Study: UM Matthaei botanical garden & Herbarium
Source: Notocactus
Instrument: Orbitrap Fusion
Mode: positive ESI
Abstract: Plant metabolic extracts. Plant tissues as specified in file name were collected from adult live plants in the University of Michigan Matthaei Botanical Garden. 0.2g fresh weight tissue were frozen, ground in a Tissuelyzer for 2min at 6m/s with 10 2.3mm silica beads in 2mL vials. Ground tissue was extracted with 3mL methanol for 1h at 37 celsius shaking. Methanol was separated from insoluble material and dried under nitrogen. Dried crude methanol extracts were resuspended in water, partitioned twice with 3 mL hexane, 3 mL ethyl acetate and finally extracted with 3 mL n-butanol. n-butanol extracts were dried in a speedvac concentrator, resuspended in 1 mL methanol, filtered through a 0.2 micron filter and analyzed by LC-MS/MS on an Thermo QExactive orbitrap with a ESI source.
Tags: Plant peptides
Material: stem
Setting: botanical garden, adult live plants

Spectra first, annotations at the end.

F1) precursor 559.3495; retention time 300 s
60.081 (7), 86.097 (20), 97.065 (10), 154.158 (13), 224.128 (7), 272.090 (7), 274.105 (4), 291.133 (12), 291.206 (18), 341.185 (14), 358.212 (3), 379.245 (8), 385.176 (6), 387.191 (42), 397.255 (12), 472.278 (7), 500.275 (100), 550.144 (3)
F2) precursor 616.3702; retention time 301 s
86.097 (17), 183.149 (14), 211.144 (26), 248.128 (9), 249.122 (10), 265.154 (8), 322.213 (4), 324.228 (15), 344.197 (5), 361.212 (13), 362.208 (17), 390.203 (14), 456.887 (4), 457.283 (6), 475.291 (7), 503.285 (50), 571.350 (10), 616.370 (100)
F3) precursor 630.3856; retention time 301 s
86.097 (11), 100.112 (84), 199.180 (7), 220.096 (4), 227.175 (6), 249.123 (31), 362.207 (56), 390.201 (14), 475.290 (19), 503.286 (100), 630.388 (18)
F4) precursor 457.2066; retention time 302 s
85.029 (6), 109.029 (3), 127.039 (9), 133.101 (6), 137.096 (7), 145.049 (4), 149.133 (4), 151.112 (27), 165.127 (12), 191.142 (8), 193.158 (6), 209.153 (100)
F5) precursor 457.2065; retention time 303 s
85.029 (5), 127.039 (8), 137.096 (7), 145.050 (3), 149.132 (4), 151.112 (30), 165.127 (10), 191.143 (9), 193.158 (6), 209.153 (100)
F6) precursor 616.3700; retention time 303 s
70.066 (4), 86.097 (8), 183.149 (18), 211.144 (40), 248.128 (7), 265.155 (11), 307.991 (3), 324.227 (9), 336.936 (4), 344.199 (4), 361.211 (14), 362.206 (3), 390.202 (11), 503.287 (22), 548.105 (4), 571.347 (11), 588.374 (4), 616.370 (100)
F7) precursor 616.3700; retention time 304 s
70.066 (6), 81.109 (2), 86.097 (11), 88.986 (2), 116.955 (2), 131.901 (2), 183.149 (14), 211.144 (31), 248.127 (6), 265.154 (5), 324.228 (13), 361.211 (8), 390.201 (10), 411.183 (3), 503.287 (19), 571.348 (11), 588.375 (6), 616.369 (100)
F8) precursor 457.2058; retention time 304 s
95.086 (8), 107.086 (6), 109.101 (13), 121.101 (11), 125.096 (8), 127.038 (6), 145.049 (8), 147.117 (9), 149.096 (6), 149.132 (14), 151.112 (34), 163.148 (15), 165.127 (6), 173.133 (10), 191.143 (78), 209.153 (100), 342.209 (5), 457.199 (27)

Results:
F1 (559.3495): Composition C30H47N4O6+; not identified further. Likely class: Carboxylic acids and derivatives.
Peak formulas, by exact mass: 500.275 C27H38N3O6+ (C3H9N lost); 387.191 C21H27N2O5+ (C9H20N2O lost); 385.176 C21H25N2O5+ (C9H22N2O lost); 341.185 C20H25N2O3+; 291.206 C17H27N2O2+; 291.133 C15H19N2O4+; 224.128 C12H18NO3+; 97.065 C6H9O+; 86.097 C5H12N+; 60.081 C3H10N+
F2 (616.3702): Ion C32H50N5O7+, likely [M+H]+ of C32H49N5O7; structure open.
Peak formulas, by exact mass: 616.370 precursor; 571.350 C31H47N4O6+ (CH3NO lost); 503.285 C26H39N4O6+ (C6H11NO lost); 475.291 C25H39N4O5+ (C7H11NO2 lost); 390.203 C20H28N3O5+; 362.208 C19H28N3O4+; 361.212 C20H29N2O4+; 344.197 C19H26N3O3+; 324.228 C17H30N3O3+; 322.213 C17H28N3O3+; 265.154 C14H21N2O3+; 248.128 C14H18NO3+; 211.144 C11H19N2O2+; 183.149 C10H19N2O+; 86.097 C5H12N+
F3 (630.3856): Ion C33H52N5O7+, likely [M+H]+ of C33H51N5O7; structure open. Likely class: Carboxylic acids and derivatives.
Peak formulas, by exact mass: 630.388 precursor; 503.286 C26H39N4O6+ (C7H13NO lost); 475.290 C25H39N4O5+ (C8H13NO2 lost); 390.201 C20H28N3O5+; 362.207 C19H28N3O4+; 249.123 C13H17N2O3+; 227.175 C12H23N2O2+; 220.096 C12H14NO3+; 199.180 C11H23N2O+; 100.112 C6H14N+; 86.097 C5H12N+
F4 (457.2066): Composition C22H33O10+; not identified further.
Peak formulas, by exact mass: 209.153 C13H21O2+; 193.158 C13H21O+; 191.142 C13H19O+; 165.127 C11H17O+; 151.112 C10H15O+; 149.133 C11H17+; 145.049 C6H9O4+; 137.096 C9H13O+; 133.101 C10H13+; 127.039 C6H7O3+; 85.029 C4H5O2+
F5 (457.2065): Composition C22H33O10+; not identified further. Likely class: Fatty Acyls.
Peak formulas, by exact mass: 209.153 C13H21O2+; 193.158 C13H21O+; 191.143 C13H19O+; 165.127 C11H17O+; 151.112 C10H15O+; 137.096 C9H13O+; 127.039 C6H7O3+; 85.029 C4H5O2+
F6 (616.3700): Ion C32H50N5O7+, likely [M+H]+ of C32H49N5O7; structure open.
Peak formulas, by exact mass: 616.370 precursor; 588.374 C31H50N5O6+ (CO lost); 571.347 C31H47N4O6+ (CH3NO lost); 503.287 C26H39N4O6+ (C6H11NO lost); 390.202 C20H28N3O5+; 362.206 C19H28N3O4+; 324.227 C17H30N3O3+; 265.155 C14H21N2O3+; 248.128 C14H18NO3+; 211.144 C11H19N2O2+; 183.149 C10H19N2O+; 86.097 C5H12N+; 70.066 C4H8N+
F7 (616.3700): Ion C32H50N5O7+, likely [M+H]+ of C32H49N5O7; structure open.
Peak formulas, by exact mass: 616.369 precursor; 588.375 C31H50N5O6+ (CO lost); 571.348 C31H47N4O6+ (CH3NO lost); 503.287 C26H39N4O6+ (C6H11NO lost); 411.183 C24H27O6+; 390.201 C20H28N3O5+; 324.228 C17H30N3O3+; 265.154 C14H21N2O3+; 248.127 C14H18NO3+; 211.144 C11H19N2O2+; 183.149 C10H19N2O+; 88.986 C2HO4+; 86.097 C5H12N+; 70.066 C4H8N+
F8 (457.2058): Ion C22H33O10+, likely [M+H]+ of C22H32O10; structure open.
Peak formulas, by exact mass: 209.153 C13H21O2+; 191.143 C13H19O+; 173.133 C13H17+; 165.127 C11H17O+; 163.148 C12H19+; 151.112 C10H15O+; 149.132 C11H17+; 149.096 C10H13O+; 147.117 C11H15+; 145.049 C6H9O4+; 127.038 C6H7O3+; 125.096 C8H13O+; 121.101 C9H13+; 109.101 C8H13+; 107.086 C8H11+; 95.086 C7H11+
Candidates for C22H32O10 [M+H]+, with the chance of each: 0.14 CC1=CC(=O)CC(C)(C)C1C=CC(C)OC1OC(COC(=O)CC(=O)O)C(O)C(O)C1O (in silico); 0.86 not listed
